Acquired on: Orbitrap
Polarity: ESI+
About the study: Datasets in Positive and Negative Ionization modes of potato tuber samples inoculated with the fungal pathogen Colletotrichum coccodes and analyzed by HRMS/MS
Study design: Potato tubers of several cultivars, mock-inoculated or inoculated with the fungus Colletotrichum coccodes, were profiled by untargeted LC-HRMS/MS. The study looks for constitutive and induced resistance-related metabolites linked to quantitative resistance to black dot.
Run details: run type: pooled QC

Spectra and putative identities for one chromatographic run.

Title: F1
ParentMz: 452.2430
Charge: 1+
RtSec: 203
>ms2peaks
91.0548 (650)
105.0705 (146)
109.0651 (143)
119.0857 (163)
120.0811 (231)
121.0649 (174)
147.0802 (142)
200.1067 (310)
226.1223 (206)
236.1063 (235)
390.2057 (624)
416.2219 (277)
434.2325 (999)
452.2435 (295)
Ion formula C27H34NO5+; adduct and structure open. May be an in-source fragment.
Annotated peaks: 91.0548 C7H7+; 105.0705 C8H9+; 109.0651 C7H9O+; 119.0857 C9H11+; 120.0811 C8H10N+; 121.0649 C8H9O+; 147.0802 C10H11O+; 200.1067 C13H14NO+; 226.1223 C15H16NO+; 236.1063 C16H14NO+; 390.2057 C25H28NO3+ loss of C2H6O2; 416.2219 C27H30NO3+ loss of 2 H2O; 434.2325 C27H32NO4+ loss of H2O; 452.2435 C27H34NO5+ precursor

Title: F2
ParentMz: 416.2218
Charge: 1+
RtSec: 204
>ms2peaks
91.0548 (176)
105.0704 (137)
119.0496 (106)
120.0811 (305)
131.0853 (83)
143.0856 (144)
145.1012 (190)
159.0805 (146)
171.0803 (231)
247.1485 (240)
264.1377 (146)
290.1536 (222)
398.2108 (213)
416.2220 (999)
Ion formula C27H30NO3+; adduct and structure open. May be an in-source fragment.
Annotated peaks: 91.0548 C7H7+; 105.0704 C8H9+; 119.0496 C8H7O+; 120.0811 C8H10N+; 131.0853 C10H11+; 143.0856 C11H11+; 145.1012 C11H13+; 159.0805 C11H11O+; 171.0803 C12H11O+; 247.1485 C19H19+; 264.1377 C18H18NO+; 290.1536 C20H20NO+; 398.2108 C27H28NO2+ loss of H2O; 416.2220 C27H30NO3+ precursor

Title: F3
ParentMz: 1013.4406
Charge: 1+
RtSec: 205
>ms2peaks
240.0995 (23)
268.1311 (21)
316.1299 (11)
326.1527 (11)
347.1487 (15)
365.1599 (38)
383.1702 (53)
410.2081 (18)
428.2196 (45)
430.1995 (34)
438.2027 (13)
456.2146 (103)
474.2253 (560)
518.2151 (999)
Ion formula C56H66N2NaO14+; adduct and structure open.
Annotated peaks: 383.1702 C19H27O8+; 428.2196 C26H31NNaO3+; 456.2146 C27H31NNaO4+; 474.2253 C27H33NNaO5+; 518.2151 C28H33NNaO7+

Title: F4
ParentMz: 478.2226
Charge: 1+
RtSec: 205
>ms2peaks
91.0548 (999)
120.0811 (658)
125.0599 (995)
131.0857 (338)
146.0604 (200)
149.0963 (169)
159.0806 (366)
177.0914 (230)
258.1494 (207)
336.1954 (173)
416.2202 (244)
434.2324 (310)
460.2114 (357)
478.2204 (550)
Ion formula C28H32NO6+; adduct and structure open.
Annotated peaks: 91.0548 C7H7+; 120.0811 C8H10N+; 125.0599 C7H9O2+; 131.0857 C10H11+; 146.0604 C9H8NO+; 149.0963 C10H13O+; 159.0806 C11H11O+; 177.0914 C11H13O2+; 258.1494 C16H20NO2+; 336.1954 C22H26NO2+; 434.2324 C27H32NO4+ loss of CO2; 460.2114 C28H30NO5+ loss of H2O; 478.2204 C28H32NO6+ precursor

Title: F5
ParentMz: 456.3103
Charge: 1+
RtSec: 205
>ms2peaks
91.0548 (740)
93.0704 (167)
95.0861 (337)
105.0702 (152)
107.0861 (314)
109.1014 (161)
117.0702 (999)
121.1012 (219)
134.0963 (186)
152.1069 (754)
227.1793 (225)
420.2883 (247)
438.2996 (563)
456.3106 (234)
Ion formula C28H42NO4+; adduct and structure open.
Annotated peaks: 91.0548 C7H7+; 93.0704 C7H9+; 95.0861 C7H11+; 105.0702 C8H9+; 107.0861 C8H11+; 109.1014 C8H13+; 117.0702 C9H9+; 121.1012 C9H13+; 134.0963 C9H12N+; 152.1069 C9H14NO+; 227.1793 C17H23+; 420.2883 C28H38NO2+ loss of 2 H2O; 438.2996 C28H40NO3+ loss of H2O; 456.3106 C28H42NO4+ precursor

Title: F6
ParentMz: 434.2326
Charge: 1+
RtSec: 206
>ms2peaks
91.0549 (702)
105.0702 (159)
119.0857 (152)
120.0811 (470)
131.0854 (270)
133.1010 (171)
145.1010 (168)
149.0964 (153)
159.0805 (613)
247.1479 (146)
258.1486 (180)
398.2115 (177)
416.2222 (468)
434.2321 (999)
Ion formula C27H32NO4+; adduct and structure open. May be an in-source fragment. Possibly an in-source product of F1.
Annotated peaks: 91.0549 C7H7+; 105.0702 C8H9+; 119.0857 C9H11+; 120.0811 C8H10N+; 131.0854 C10H11+; 133.1010 C10H13+; 145.1010 C11H13+; 149.0964 C10H13O+; 159.0805 C11H11O+; 247.1479 C19H19+; 258.1486 C16H20NO2+; 398.2115 C27H28NO2+ loss of 2 H2O; 416.2222 C27H30NO3+ loss of H2O; 434.2321 C27H32NO4+ precursor

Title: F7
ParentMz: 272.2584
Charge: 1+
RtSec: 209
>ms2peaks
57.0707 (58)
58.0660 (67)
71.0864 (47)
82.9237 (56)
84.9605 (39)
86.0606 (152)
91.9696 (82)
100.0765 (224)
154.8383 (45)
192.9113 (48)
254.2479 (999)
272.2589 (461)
C16H34NO2+; most likely C16H33NO2 as [M+H]+. No structure assigned.
Annotated peaks: 57.0707 C4H9+; 58.0660 C3H8N+; 71.0864 C5H11+; 86.0606 C4H8NO+; 100.0765 C5H10NO+; 254.2479 C16H32NO+ loss of H2O; 272.2589 C16H34NO2+ precursor
Chance of each structure for C16H33NO2 [M+H]+: 0.11 CCCCCCCCCCCCN1CCOC(O)C1 (in silico); 0.89 not listed

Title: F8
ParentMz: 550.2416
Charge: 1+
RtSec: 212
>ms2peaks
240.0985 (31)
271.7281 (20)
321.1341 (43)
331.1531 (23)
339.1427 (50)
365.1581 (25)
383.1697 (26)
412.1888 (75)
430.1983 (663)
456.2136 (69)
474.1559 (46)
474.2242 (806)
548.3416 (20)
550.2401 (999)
C29H37NNaO8+; most likely C29H37NO8 as [M+Na]+. No structure assigned. Likely class: Isoindoles and derivatives.
Annotated peaks: 321.1341 C17H21O6+; 412.1888 C25H27NNaO3+; 430.1983 C25H29NNaO4+; 456.2136 C27H31NNaO4+ loss of C2H6O4; 474.2242 C27H33NNaO5+ loss of C2H4O3; 550.2401 C29H37NNaO8+ precursor
Chance of each structure for C29H37NO8 [M+Na]+: 0.41 COC(=O)OC12C(=O)NC(Cc3ccccc3)C1C(C)C1(C)OC1C2C=CCC(C)C(=O)C(C)(O)CC=O; 0.09 Cytochalasin Z19, C=C1C(C)C2C(Cc3ccccc3)NC(=O)C2(OC(=O)OC)C(C=CCC(C)C(=O)C(C)(O)CC=O)C1O; 0.50 not listed

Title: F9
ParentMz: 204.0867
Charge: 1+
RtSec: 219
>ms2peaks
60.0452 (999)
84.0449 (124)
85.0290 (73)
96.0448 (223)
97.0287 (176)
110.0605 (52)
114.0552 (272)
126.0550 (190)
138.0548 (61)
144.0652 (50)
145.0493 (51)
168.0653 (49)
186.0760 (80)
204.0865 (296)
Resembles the [M+H-H2O]+ spectrum of Glucosamine (NC1C(O)OC(CO)C(O)C1O, m/z 162.0761); the precursor differs by +C2H2O. Ion formula C8H14NO5+. The formula is firmer than the structure.
Annotated peaks: 60.0452 C2H6NO+; 84.0449 C4H6NO+; 85.0290 C4H5O2+; 96.0448 C5H6NO+; 97.0287 C5H5O2+; 110.0605 C6H8NO+ loss of C2H6O4; 114.0552 C5H8NO2+ loss of C3H6O3; 126.0550 C6H8NO2+ loss of C2H6O3; 138.0548 C7H8NO2+ loss of CH6O3; 144.0652 C6H10NO3+ loss of C2H4O2; 145.0493 C6H9O4+ loss of C2H5NO; 168.0653 C8H10NO3+ loss of 2 H2O; 186.0760 C8H12NO4+ loss of H2O; 204.0865 C8H14NO5+ precursor

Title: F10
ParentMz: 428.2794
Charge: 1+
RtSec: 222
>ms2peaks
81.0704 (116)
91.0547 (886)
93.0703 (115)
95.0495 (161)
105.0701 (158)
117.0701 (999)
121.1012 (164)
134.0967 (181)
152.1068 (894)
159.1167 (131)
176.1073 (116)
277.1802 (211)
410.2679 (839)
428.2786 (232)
Ion formula C26H38NO4+; adduct and structure open.
Annotated peaks: 81.0704 C6H9+; 91.0547 C7H7+; 93.0703 C7H9+; 95.0495 C6H7O+; 105.0701 C8H9+; 117.0701 C9H9+; 121.1012 C9H13+; 134.0967 C9H12N+; 152.1068 C9H14NO+; 159.1167 C12H15+; 176.1073 C11H14NO+; 277.1802 C17H25O3+; 410.2679 C26H36NO3+ loss of H2O; 428.2786 C26H38NO4+ precursor

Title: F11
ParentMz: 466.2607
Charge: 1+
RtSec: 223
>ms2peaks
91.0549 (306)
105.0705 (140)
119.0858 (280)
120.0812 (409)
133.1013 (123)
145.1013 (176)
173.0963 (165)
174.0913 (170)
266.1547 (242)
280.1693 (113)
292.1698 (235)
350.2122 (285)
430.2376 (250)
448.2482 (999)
Ion formula C28H36NO5+; adduct and structure open.
Annotated peaks: 91.0549 C7H7+; 105.0705 C8H9+; 119.0858 C9H11+; 120.0812 C8H10N+; 133.1013 C10H13+; 145.1013 C11H13+; 173.0963 C12H13O+; 174.0913 C11H12NO+; 266.1547 C18H20NO+; 280.1693 C19H22NO+; 292.1698 C20H22NO+; 350.2122 C23H28NO2+; 430.2376 C28H32NO3+ loss of 2 H2O; 448.2482 C28H34NO4+ loss of H2O

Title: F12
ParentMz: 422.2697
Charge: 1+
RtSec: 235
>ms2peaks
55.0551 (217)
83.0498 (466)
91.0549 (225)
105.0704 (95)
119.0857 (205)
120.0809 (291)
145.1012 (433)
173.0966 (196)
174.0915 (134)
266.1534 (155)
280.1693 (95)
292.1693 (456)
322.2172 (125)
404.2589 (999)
Ion formula C27H36NO3+; adduct and structure open.
Annotated peaks: 55.0551 C4H7+; 83.0498 C5H7O+; 91.0549 C7H7+; 105.0704 C8H9+; 119.0857 C9H11+; 120.0809 C8H10N+; 145.1012 C11H13+; 173.0966 C12H13O+; 174.0915 C11H12NO+; 266.1534 C18H20NO+; 280.1693 C19H22NO+; 292.1693 C20H22NO+; 322.2172 C22H28NO+; 404.2589 C27H34NO2+ loss of H2O

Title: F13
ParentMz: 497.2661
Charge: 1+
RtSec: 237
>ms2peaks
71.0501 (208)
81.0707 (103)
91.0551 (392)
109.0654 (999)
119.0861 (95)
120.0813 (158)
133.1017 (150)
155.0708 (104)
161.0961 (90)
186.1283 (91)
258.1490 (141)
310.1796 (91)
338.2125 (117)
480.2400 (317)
C28H37N2O6+; most likely C28H33NO6 as [M+NH4]+. No structure assigned.
Annotated peaks: 71.0501 C4H7O+; 81.0707 C6H9+; 91.0551 C7H7+; 109.0654 C7H9O+; 119.0861 C9H11+; 120.0813 C8H10N+; 133.1017 C10H13+; 155.0708 C8H11O3+; 161.0961 C11H13O+; 186.1283 C13H16N+; 258.1490 C16H20NO2+; 310.1796 C20H24NO2+; 338.2125 C22H28NO2+; 480.2400 C28H34NO6+ loss of NH3
Chance of each structure for C28H33NO6 [M+NH4]+: 0.28 CC1C=COC(=O)OC23C(O)=NC(Cc4ccccc4)C2C(C)C2(C)OC2C3C=CCC(C)C1=O; 0.72 not listed

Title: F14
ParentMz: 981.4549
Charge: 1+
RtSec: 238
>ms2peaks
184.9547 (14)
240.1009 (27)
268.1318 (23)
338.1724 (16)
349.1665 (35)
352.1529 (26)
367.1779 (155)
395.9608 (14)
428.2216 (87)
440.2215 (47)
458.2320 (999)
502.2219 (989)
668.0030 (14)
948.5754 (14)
Ion formula C56H66N2NaO12+; adduct and structure open.
Annotated peaks: 367.1779 C23H24N2NaO+

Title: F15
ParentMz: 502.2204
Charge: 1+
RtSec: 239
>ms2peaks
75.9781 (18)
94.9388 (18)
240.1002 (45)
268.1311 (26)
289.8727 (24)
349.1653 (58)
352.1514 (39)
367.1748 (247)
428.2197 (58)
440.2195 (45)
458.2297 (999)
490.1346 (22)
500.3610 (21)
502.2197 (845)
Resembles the [M+Na]+ spectrum of Cytochalasine (CC1CC=CC2C3OC3(C)C(C)C3C(Cc4ccccc4)N=C(O)C23OC(=O)OC=CC(C)(O)C1=O, m/z 518.2149); the precursor differs by -O. Likely C28H33NO6, observed as [M+Na]+. Likely change: one oxygen fewer (a deoxy form). May be an in-source fragment of F14.
Annotated peaks: 240.1002 C13H15NNaO2+; 268.1311 C15H19NNaO2+; 349.1653 C19H25O6+; 367.1748 C20H26NNaO4+•; 428.2197 C26H31NNaO3+ loss of C2H2O3; 440.2195 C27H31NNaO3+ loss of CH2O3; 458.2297 C27H33NNaO4+ loss of CO2; 502.2197 C28H33NNaO6+ precursor

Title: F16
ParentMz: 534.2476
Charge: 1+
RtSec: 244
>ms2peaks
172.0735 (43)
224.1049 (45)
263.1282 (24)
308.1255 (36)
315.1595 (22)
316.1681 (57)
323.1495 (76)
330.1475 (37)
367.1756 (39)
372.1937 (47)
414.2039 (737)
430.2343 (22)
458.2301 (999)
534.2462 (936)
C29H37NNaO7+; most likely C29H37NO7 as [M+Na]+. No structure assigned.
Annotated peaks: 172.0735 C9H11NNaO+; 224.1049 C13H15NNaO+; 316.1681 C20H23NNaO+; 323.1495 C17H23O6+; 372.1937 C23H27NNaO2+; 414.2039 C25H29NNaO3+; 458.2301 C27H33NNaO4+ loss of C2H4O3; 534.2462 C29H37NNaO7+ precursor

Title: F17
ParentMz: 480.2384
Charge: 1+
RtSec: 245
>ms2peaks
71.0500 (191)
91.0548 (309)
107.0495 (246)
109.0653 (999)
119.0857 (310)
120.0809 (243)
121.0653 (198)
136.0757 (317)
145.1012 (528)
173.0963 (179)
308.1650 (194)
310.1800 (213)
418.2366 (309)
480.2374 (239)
Ion formula C28H34NO6+; adduct and structure open.
Annotated peaks: 71.0500 C4H7O+; 91.0548 C7H7+; 107.0495 C7H7O+; 109.0653 C7H9O+; 119.0857 C9H11+; 120.0809 C8H10N+; 121.0653 C8H9O+; 136.0757 C8H10NO+; 145.1012 C11H13+; 173.0963 C12H13O+; 308.1650 C20H22NO2+; 310.1800 C20H24NO2+; 418.2366 C27H32NO3+ loss of CH2O3; 480.2374 C28H34NO6+ precursor

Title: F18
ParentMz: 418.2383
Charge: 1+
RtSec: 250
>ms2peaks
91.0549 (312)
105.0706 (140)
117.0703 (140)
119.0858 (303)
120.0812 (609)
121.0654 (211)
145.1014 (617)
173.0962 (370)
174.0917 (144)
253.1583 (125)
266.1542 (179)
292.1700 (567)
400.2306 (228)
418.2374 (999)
Ion formula C27H32NO3+; adduct and structure open.
Annotated peaks: 91.0549 C7H7+; 105.0706 C8H9+; 117.0703 C9H9+; 119.0858 C9H11+; 120.0812 C8H10N+; 121.0654 C8H9O+; 145.1014 C11H13+; 173.0962 C12H13O+; 174.0917 C11H12NO+; 253.1583 C18H21O+; 266.1542 C18H20NO+; 292.1700 C20H22NO+; 418.2374 C27H32NO3+ precursor

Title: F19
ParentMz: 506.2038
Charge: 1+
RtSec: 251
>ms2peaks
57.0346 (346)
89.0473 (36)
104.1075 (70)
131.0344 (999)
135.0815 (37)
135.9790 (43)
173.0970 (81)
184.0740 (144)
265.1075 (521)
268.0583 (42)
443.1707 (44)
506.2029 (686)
C25H32NO10+; most likely C25H28O10 as [M+NH4]+. No structure assigned.
Annotated peaks: 131.0344 C5H7O4+; 173.0970 C12H13O+; 184.0740 C9H12O4+•; 265.1075 C14H17O5+; 443.1707 C24H27O8+ loss of CH5NO2; 506.2029 C25H32NO10+ precursor
Chance of each structure for C25H28O10 [M+NH4]+: 0.21 CC(C)(c1ccc(OCC(COC=O)OC=O)cc1)c1ccc(OCC(COC=O)OC=O)cc1 (in silico); 0.79 not listed

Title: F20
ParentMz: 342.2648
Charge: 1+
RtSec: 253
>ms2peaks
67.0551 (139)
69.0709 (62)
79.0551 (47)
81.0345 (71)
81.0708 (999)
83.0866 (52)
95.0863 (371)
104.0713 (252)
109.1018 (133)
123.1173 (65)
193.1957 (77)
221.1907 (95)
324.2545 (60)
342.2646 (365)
Ion formula C19H36NO4+; adduct and structure open.
Annotated peaks: 67.0551 C5H7+; 69.0709 C5H9+; 79.0551 C6H7+; 81.0345 C5H5O+; 81.0708 C6H9+; 83.0866 C6H11+; 95.0863 C7H11+; 104.0713 C4H10NO2+; 109.1018 C8H13+; 123.1173 C9H15+; 193.1957 C14H25+; 221.1907 C15H25O+; 324.2545 C19H34NO3+ loss of H2O; 342.2646 C19H36NO4+ precursor

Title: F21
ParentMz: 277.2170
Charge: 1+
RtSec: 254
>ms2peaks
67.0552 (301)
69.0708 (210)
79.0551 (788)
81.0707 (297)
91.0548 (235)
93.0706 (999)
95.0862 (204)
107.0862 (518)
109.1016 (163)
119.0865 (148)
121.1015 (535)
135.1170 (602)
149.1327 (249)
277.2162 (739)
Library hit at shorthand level: FA 18:3;O | C18H30O3 | [M+H-H2O]+.
Annotated peaks: 67.0552 C5H7+; 69.0708 C5H9+; 79.0551 C6H7+; 81.0707 C6H9+; 91.0548 C7H7+; 93.0706 C7H9+; 95.0862 C7H11+; 107.0862 C8H11+; 109.1016 C8H13+; 119.0865 C9H11+; 121.1015 C9H13+; 135.1170 C10H15+; 149.1327 C11H17+; 277.2162 C18H29O2+ precursor

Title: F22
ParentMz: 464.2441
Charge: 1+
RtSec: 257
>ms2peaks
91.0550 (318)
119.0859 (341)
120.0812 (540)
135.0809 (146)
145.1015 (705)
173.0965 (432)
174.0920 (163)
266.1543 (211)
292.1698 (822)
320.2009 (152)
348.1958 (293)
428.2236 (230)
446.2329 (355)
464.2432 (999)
Ion formula C28H34NO5+; adduct and structure open.
Annotated peaks: 91.0550 C7H7+; 119.0859 C9H11+; 120.0812 C8H10N+; 135.0809 C9H11O+; 145.1015 C11H13+; 173.0965 C12H13O+; 174.0920 C11H12NO+; 266.1543 C18H20NO+; 292.1698 C20H22NO+; 320.2009 C22H26NO+; 348.1958 C23H26NO2+; 428.2236 C28H30NO3+ loss of 2 H2O; 446.2329 C28H32NO4+ loss of H2O; 464.2432 C28H34NO5+ precursor
Chance of each structure for C28H33NO5 [M+H]+: 0.04 cytochalasin Z16, CC1=CC2C=CCC(C)C(=O)C(C)C=COC(=O)OC23C(=O)NC(Cc2ccccc2)C3C1C; 0.03 CC1=CCC(=O)OC23C(=O)NC(Cc4ccccc4)C2C(C)C(C)=CC3C=CCC(C)(O)C1=O (in silico); 0.03 CC1=CC2C=CCC(C)C(=O)C(C)(O)C=CC(=O)OC23C(=O)NC(Cc2ccccc2)C3C1C (in silico); 0.90 not listed

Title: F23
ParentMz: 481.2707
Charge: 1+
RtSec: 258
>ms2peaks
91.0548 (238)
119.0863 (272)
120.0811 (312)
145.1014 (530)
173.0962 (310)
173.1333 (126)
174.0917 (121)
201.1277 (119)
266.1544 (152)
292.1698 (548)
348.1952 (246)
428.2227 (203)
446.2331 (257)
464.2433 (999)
C28H37N2O5+; most likely C28H33NO5 as [M+NH4]+. No structure assigned.
Annotated peaks: 91.0548 C7H7+; 119.0863 C9H11+; 120.0811 C8H10N+; 145.1014 C11H13+; 173.0962 C12H13O+; 173.1333 C13H17+; 174.0917 C11H12NO+; 201.1277 C14H17O+; 266.1544 C18H20NO+; 292.1698 C20H22NO+; 348.1952 C23H26NO2+; 428.2227 C28H30NO3+ loss of 2 H2O + NH3; 446.2331 C28H32NO4+ loss of H2O + NH3; 464.2433 C28H34NO5+ loss of NH3
Chance of each structure for C28H33NO5 [M+NH4]+: 0.06 Arthriniumnin B, CC1=CC2C=CCC(C)C(=O)C3(C)OC3CC(=O)OC23C(=O)NC(Cc2ccccc2)C3C1C; 0.06 Arundisin F, CC1=CCOC(=O)OC23C(=O)NC(Cc4ccccc4)C2C(C)C(C)=CC3C=CCC(C)C1=O; 0.03 CC1=CC2C=CCC(C)C(=O)C(C)(O)C=CC(=O)OC23C(=O)NC(Cc2ccccc2)C3C1C (in silico); 0.85 not listed

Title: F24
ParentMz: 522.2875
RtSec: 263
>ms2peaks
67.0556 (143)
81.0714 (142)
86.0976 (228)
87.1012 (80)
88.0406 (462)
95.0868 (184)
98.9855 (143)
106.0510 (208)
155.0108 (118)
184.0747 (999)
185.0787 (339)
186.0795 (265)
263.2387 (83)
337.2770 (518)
No annotation.

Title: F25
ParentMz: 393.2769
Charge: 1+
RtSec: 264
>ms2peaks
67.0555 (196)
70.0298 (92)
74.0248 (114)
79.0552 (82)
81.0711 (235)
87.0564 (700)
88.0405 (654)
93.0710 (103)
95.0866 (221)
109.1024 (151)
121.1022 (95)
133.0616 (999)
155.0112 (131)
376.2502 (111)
C22H36N2O4, seen as [M+H]+: FA 18:3 amide of asparagine. Compound class: N-acyl amide.
Annotated peaks: 79.0552 C6H7+; 93.0710 C7H9+; 95.0866 C7H11+; 121.1022 C9H13+; 133.0616 C4H9N2O3+; 376.2502 C22H34NO4+ loss of NH3

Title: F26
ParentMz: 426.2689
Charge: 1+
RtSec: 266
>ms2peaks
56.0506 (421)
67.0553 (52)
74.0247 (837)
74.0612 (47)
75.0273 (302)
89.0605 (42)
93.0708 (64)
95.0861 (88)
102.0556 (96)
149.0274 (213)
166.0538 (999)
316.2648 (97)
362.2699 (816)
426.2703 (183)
C23H40NO4S+; most likely C23H39NO4S as [M+H]+. No structure assigned. Likely class: Carboxylic acids and derivatives.
Annotated peaks: 67.0553 C5H7+; 74.0247 C2H4NO2+; 93.0708 C7H9+; 95.0861 C7H11+; 102.0556 C4H8NO2+; 149.0274 C5H9O3S+; 166.0538 C5H12NO3S+; 316.2648 C21H34NO+; 362.2699 C22H36NO3+ loss of CH4OS; 426.2703 C23H40NO4S+ precursor

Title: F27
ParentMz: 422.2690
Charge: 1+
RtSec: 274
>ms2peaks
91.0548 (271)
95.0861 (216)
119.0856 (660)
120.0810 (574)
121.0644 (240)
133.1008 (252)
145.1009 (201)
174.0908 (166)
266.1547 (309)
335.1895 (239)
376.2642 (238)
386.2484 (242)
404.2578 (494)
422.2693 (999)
Ion formula C27H36NO3+; adduct and structure open.
Annotated peaks: 91.0548 C7H7+; 95.0861 C7H11+; 119.0856 C9H11+; 120.0810 C8H10N+; 121.0644 C8H9O+; 133.1008 C10H13+; 145.1009 C11H13+; 174.0908 C11H12NO+; 266.1547 C18H20NO+; 335.1895 C22H25NO2+•; 376.2642 C26H34NO+ loss of CH2O2; 386.2484 C27H32NO+ loss of 2 H2O; 404.2578 C27H34NO2+ loss of H2O; 422.2693 C27H36NO3+ precursor

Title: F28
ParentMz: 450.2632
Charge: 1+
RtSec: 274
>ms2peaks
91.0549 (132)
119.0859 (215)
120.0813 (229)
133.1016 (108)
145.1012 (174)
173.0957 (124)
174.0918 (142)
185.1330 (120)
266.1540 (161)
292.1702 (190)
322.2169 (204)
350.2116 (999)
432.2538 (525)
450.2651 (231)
Ion formula C28H36NO4+; adduct and structure open.
Annotated peaks: 91.0549 C7H7+; 119.0859 C9H11+; 120.0813 C8H10N+; 133.1016 C10H13+; 145.1012 C11H13+; 173.0957 C12H13O+; 174.0918 C11H12NO+; 185.1330 C14H17+; 266.1540 C18H20NO+; 292.1702 C20H22NO+; 322.2169 C22H28NO+; 350.2116 C23H28NO2+; 432.2538 C28H34NO3+ loss of H2O; 450.2651 C28H36NO4+ precursor

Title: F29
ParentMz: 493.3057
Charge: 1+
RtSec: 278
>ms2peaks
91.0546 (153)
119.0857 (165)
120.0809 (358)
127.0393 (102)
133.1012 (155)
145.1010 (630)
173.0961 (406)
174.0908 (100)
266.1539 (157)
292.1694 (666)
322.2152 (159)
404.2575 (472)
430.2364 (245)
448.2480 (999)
Ion formula C30H41N2O4+; adduct and structure open.
Annotated peaks: 91.0546 C7H7+; 119.0857 C9H11+; 120.0809 C8H10N+; 127.0393 C6H7O3+; 133.1012 C10H13+; 145.1010 C11H13+; 173.0961 C12H13O+; 174.0908 C11H12NO+; 266.1539 C18H20NO+; 292.1694 C20H22NO+; 322.2152 C22H28NO+; 404.2575 C27H34NO2+ loss of C3H7NO2; 430.2364 C28H32NO3+ loss of C2H9NO; 448.2480 C28H34NO4+ loss of C2H7N

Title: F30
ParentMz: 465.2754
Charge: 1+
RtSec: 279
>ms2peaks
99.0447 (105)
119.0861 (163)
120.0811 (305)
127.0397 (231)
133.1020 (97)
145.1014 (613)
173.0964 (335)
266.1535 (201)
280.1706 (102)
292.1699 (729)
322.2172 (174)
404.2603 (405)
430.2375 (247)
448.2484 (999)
Ion formula C28H37N2O4+; adduct and structure open.
Annotated peaks: 99.0447 C5H7O2+; 119.0861 C9H11+; 120.0811 C8H10N+; 127.0397 C6H7O3+; 133.1020 C10H13+; 145.1014 C11H13+; 173.0964 C12H13O+; 266.1535 C18H20NO+; 280.1706 C19H22NO+; 292.1699 C20H22NO+; 322.2172 C22H28NO+; 404.2603 C27H34NO2+ loss of CH3NO2; 430.2375 C28H32NO3+ loss of H2O + NH3; 448.2484 C28H34NO4+ loss of NH3
Chance of each structure for C28H33NO4 [M+NH4]+: 0.22 arthriniumnin A, CC1=CCC(=O)OC23C(=O)NC(Cc4ccccc4)C2C(C)C(C)=CC3C=CCC(C)C1=O; 0.78 not listed
